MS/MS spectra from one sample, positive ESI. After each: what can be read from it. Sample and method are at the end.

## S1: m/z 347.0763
{95.0493, 8} (C6H7O+)
{109.0630, 5}
{121.1013, 5}
{123.0803, 5}
{135.0790, 5}
{158.1027, 4}
{163.1112, 5}
{169.0816, 7}
{171.1219, 4}
{177.0302, 4}
{197.0921, 4}
{214.0606, 5}
{227.0348, 8}
{228.0406, 16} (C13H8O4+•)
{230.0533, 5}
{242.0526, 7}
{243.0656, 16} (C14H11O4+ (loss of C3H4O4))
{245.0454, 17}
{255.0273, 5}
{255.0619, 4}
{258.0508, 41}
{259.0632, 10}
{270.0531, 7}
{271.0598, 12} (C15H11O5+ (loss of C2H4O3))
{272.0705, 5}
{273.0385, 100} (C14H9O6+ (loss of C3H6O2))
{273.0754, 54} (C15H13O5+ (loss of C2H2O3))
{274.0434, 14}
{274.0779, 10}
{285.0753, 7} (C16H13O5+ (loss of CH2O3))
{287.0536, 8}
{288.0631, 37} (C15H12O6+•)
{301.0721, 7}
{303.1352, 6}
{340.1753, 4}
{345.2126, 4}
-> Ion C17H15O8+, likely [M+H]+ of C17H14O8; structure open. (p = 0.92). RT = 218 s.
Ranked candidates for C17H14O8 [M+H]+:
- 14% COC(=O)C1=CC(=O)C=C(OC)C12OC(=O)c1c(O)cc(C)cc1O2
- 86% none of these

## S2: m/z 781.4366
{85.0284, 13} (C4H5O2+)
{103.0389, 5} (C4H7O3+)
{109.1008, 4} (C8H13+)
{113.0602, 5} (C6H9O2+)
{127.0387, 14} (C6H7O3+)
{129.0538, 25} (C6H9O3+)
{145.0489, 6} (C6H9O4+)
{145.0998, 5}
{147.0650, 14} (C6H11O4+)
{147.1168, 6} (C11H15+)
{157.1005, 14} (C12H13+)
{159.1164, 7} (C12H15+)
{169.0489, 12} (C8H9O4+)
{187.0595, 21} (C8H11O5+)
{189.0764, 5} (C8H13O5+)
{205.0706, 42} (C8H13O6+)
{237.0755, 8} (C12H13O5+)
{253.1951, 100} (C19H25+)
{254.1982, 22}
{255.0861, 7} (C12H15O6+)
{255.2076, 6}
{271.2053, 16} (C19H27O+)
{283.2410, 5} (C21H31+)
{315.1074, 8} (C14H19O8+)
{333.1189, 5} (C14H21O9+)
{395.2949, 14} (C27H39O2+)
{413.3065, 8}
{617.3693, 5} (C35H53O9+ (loss of C6H12O5))
{621.3279, 18} (C33H49O11+ (loss of C8H16O3))
{622.3303, 7}
{635.3774, 5} (C35H55O10+ (loss of C6H10O4))
{705.3835, 7} (C38H57O12+ (loss of C3H8O2))
{763.4271, 43} (C41H63O13+ (loss of H2O))
{764.4307, 19}
{765.4333, 6}
{781.4371, 21} (C41H65O14+ precursor)
-> Ion C41H65O14+, likely [M+H]+ of C41H64O14; structure open. Likely class: Steroids and steroid derivatives. (p = 0.95). RT = 249 s

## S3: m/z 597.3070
{141.0549, 4}
{159.0909, 8} (C10H11N2+)
{201.1006, 10}
{209.0779, 7} (C7H9N6O2+)
{255.1481, 18}
{256.1533, 4}
{257.1639, 5}
{279.1560, 11} (C12H19N6O2+)
{281.1312, 5}
{295.1906, 6}
{299.1393, 6}
{323.1424, 11}
{325.1565, 12}
{326.1585, 4}
{338.1586, 6}
{339.1400, 5}
{339.1740, 7}
{341.1566, 6}
{395.1962, 13}
{398.2084, 5}
{457.2596, 4}
{495.2211, 6} (C22H27N10O4+ (loss of C6H11F))
{498.2388, 5}
{523.2355, 6}
{524.2440, 4}
{525.2496, 65} (C26H32FN7O4+•)
{526.2535, 18}
{527.2608, 6} (C27H31N10O2+ (loss of CH7FO2))
{539.2640, 7} (C25H32FN10O3+ (loss of C3H6O))
{540.2761, 6}
{578.2676, 9}
{579.2937, 7} (C28H36FN10O3+ (loss of H2O))
{580.2870, 15}
{581.2827, 5}
{595.2906, 41}
{597.3078, 100} (C28H38FN10O4+ precursor)
-> Level 4: C28H37FN10O4 | [M+H]+. RT = 218 s

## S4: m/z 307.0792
{91.0543, 2} (C7H7+)
{105.0678, 3}
{115.0730, 2}
{117.0717, 3}
{120.0446, 2}
{138.9835, 2}
{145.0639, 4} (C10H9O+ (loss of C3H7NaO6))
{151.0367, 23} (C6H8NaO3+ (loss of C7H8O4))
{169.0481, 2}
{179.0313, 58} (C7H8NaO4+ (loss of C6H8O3))
{180.0389, 7}
{201.0580, 4}
{204.0450, 2}
{239.0209, 2}
{245.0443, 2}
{247.0201, 2}
{251.1283, 3}
{305.1470, 3}
{307.0788, 100} (C13H16NaO7+ precursor)
-> Composition C13H16NaO7+; not identified further. (p = 0.98). RT = 148 s

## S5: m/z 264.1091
{83.0499, 6} (C5H7O+ (loss of C6H7N5O2))
{101.0239, 8} (C4H5O3+ (loss of C7H9N5))
{109.0647, 3}
{111.0438, 13} (C6H7O2+ (loss of C5H7N5O))
{118.0855, 27}
{119.0343, 3}
{122.0705, 3}
{136.0614, 100} (C5H6N5+ (loss of C6H8O3))
{137.0634, 6}
{200.0926, 3}
{264.1086, 26} (C11H14N5O3+ precursor)
-> Ion C11H14N5O3+, likely [M+H]+ of C11H13N5O3; structure open. (p = 0.94). RT = 16 s.
Ranked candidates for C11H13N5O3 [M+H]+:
- 42% Neplanocin A, Nc1ncnc2c1ncn2C1C=C(CO)C(O)C1O
- 3% Nc1ncnc2c1ncn2C1C(O)C=C(CO)C1O
- 55% none of these

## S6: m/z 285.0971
{83.0127, 16} (C4H3O2+)
{111.0437, 100} (C6H7O2+ (loss of C7H10O5))
{112.0468, 6}
{139.0385, 23} (C7H7O3+ (loss of C6H10O4))
-> Ion C13H17O7+, likely [M+H]+ of C13H16O7; structure open. (p = 0.87). RT = 149 s

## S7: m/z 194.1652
{94.0639, 9}
{105.0326, 13}
{108.0781, 5}
{111.0918, 76} (C6H11N2+ (loss of C5H9N))
{112.0952, 10}
{125.1067, 60} (C7H13N2+ (loss of C4H7N))
{126.1146, 100}
{127.1177, 13}
{135.0803, 5}
{146.0560, 5}
{149.0597, 5}
{171.0151, 5}
{172.9898, 5}
{192.1032, 5}
{194.1663, 14} (C11H20N3+ precursor)
-> Composition C11H20N3+; not identified further. (p = 0.99). RT = 86 s

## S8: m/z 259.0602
{143.0494, 4}
{161.0596, 23} (C10H9O2+ (loss of C4H2O3))
{171.0439, 4}
{175.0747, 7} (C11H11O2+ (loss of C3O3))
{185.0596, 4} (C12H9O2+ (loss of C2H2O3))
{189.0541, 5} (C11H9O3+ (loss of C3H2O2))
{191.0699, 4}
{203.0706, 5} (C12H11O3+ (loss of C2O2))
{217.0495, 100} (C12H9O4+ (loss of C2H2O))
{218.0530, 11}
{259.0605, 26} (C14H11O5+ precursor)
-> Composition C14H11O5+; not identified further. (p = 1.00). RT = 204 s

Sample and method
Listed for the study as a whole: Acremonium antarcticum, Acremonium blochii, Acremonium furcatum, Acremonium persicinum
Acquired on: impact HD
Preparation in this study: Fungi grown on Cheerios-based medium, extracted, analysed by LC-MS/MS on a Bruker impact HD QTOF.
Medium: Cheerios-based medium
Method: LC-MS/MS, Bruker impact HD
Project: Metabolomic fungi samples grown on a Cheerios-based medium
